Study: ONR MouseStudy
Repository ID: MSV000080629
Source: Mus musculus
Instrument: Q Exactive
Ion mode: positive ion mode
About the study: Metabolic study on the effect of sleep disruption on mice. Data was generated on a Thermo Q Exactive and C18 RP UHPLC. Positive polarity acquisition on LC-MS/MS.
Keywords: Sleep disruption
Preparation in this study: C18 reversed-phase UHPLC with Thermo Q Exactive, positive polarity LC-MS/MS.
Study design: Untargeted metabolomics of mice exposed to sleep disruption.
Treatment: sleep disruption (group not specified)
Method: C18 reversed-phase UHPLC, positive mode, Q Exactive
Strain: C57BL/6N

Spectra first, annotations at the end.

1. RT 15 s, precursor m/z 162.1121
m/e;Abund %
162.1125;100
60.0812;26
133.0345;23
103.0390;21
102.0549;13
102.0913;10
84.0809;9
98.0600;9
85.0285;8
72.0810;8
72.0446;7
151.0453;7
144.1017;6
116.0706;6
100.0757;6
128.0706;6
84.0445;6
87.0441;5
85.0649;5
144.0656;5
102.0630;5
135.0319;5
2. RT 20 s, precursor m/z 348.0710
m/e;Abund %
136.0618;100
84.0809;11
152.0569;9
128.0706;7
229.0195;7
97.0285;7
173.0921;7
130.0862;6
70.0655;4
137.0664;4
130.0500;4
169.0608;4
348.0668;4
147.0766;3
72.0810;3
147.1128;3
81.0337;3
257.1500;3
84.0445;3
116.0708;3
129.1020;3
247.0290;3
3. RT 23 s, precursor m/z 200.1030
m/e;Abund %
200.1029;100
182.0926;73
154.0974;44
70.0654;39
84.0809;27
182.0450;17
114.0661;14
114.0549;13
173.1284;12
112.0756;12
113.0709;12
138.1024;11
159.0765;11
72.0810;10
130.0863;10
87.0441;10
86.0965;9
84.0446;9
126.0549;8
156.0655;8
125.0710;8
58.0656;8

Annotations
1 (162.1121): Composition C7H16NO3+; not identified further.
Annotated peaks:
60.0812 C3H10N+ (C4H6O3 lost)
72.0446 C3H6NO+ (C4H10O2 lost)
72.0810 C4H10N+ (C3H6O3 lost)
84.0445 C4H6NO+ (C3H10O2 lost)
84.0809 C5H10N+ (C2H6O3 lost)
85.0285 C4H5O2+ (C3H11NO lost)
85.0649 C5H9O+ (C2H7NO2 lost)
87.0441 C4H7O2+ (C3H9NO lost)
98.0600 C5H8NO+ (C2H8O2 lost)
100.0757 C5H10NO+ (C2H6O2 lost)
102.0549 C4H8NO2+ (C3H8O lost)
102.0913 C5H12NO+ (C2H4O2 lost)
103.0390 C4H7O3+ (C3H9N lost)
116.0706 C5H10NO2+ (C2H6O lost)
128.0706 C6H10NO2+ (CH6O lost)
144.1017 C7H14NO2+ (H2O lost)
162.1125 C7H16NO3+ precursor
2 (348.0710): [M+H]+ of C10H14N5O7P: adenosine 5'-monophosphate, Nc1ncnc2c1ncn2C1OC(COP(=O)(O)O)C(O)C1O, or an isomer much like it. (p = 0.93).
Possible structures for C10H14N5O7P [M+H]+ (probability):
0.48 adenosine 5'-monophosphate, Nc1ncnc2c1ncn2C1OC(COP(=O)(O)O)C(O)C1O
0.13 2'-Adenylic acid, Nc1ncnc2c1ncn2C1OC(CO)C(O)C1OP(=O)(O)O
0.06 3'-AMP, Nc1ncnc2c1ncn2C1OC(CO)C(OP(=O)(O)O)C1O
0.33 something else
Annotated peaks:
70.0655 C4H8N+
84.0809 C5H10N+
97.0285 C5H5O2+
128.0706 C6H10NO2+
130.0500 C5H8NO3+
130.0862 C6H12NO2+
136.0618 C5H6N5+
152.0569 C5H6N5O+ (C5H9O6P lost)
173.0921 C7H13N2O3+ (C3H2N3O4P lost)
348.0668 C10H15N5O7P+ precursor
3 (200.1030): C8H14N3O3+; most likely C8H13N3O3 as [M+H]+. No structure assigned. (p = 0.74).
Annotated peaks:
58.0656 C3H8N+ (C5H6N2O3 lost)
70.0654 C4H8N+ (C4H6N2O3 lost)
72.0810 C4H10N+ (C4H4N2O3 lost)
84.0446 C4H6NO+ (C4H8N2O2 lost)
84.0809 C5H10N+ (C3H4N2O3 lost)
86.0965 C5H12N+ (C3H2N2O3 lost)
87.0441 C4H7O2+ (C4H7N3O lost)
112.0756 C6H10NO+ (C2H4N2O2 lost)
113.0709 C5H9N2O+ (C3H5NO2 lost)
114.0549 C5H8NO2+ (C3H6N2O lost)
114.0661 C4H8N3O+ (C4H6O2 lost)
125.0710 C6H9N2O+ (C2H5NO2 lost)
126.0549 C6H8NO2+ (C2H6N2O lost)
130.0863 C6H12NO2+ (C2H2N2O lost)
138.1024 C7H12N3+ (CH2O3 lost)
154.0974 C7H12N3O+ (CH2O2 lost)
156.0655 C7H10NO3+ (CH4N2 lost)
159.0765 C6H11N2O3+ (C2H3N lost)
182.0926 C8H12N3O2+ (H2O lost)
200.1029 C8H14N3O3+ precursor
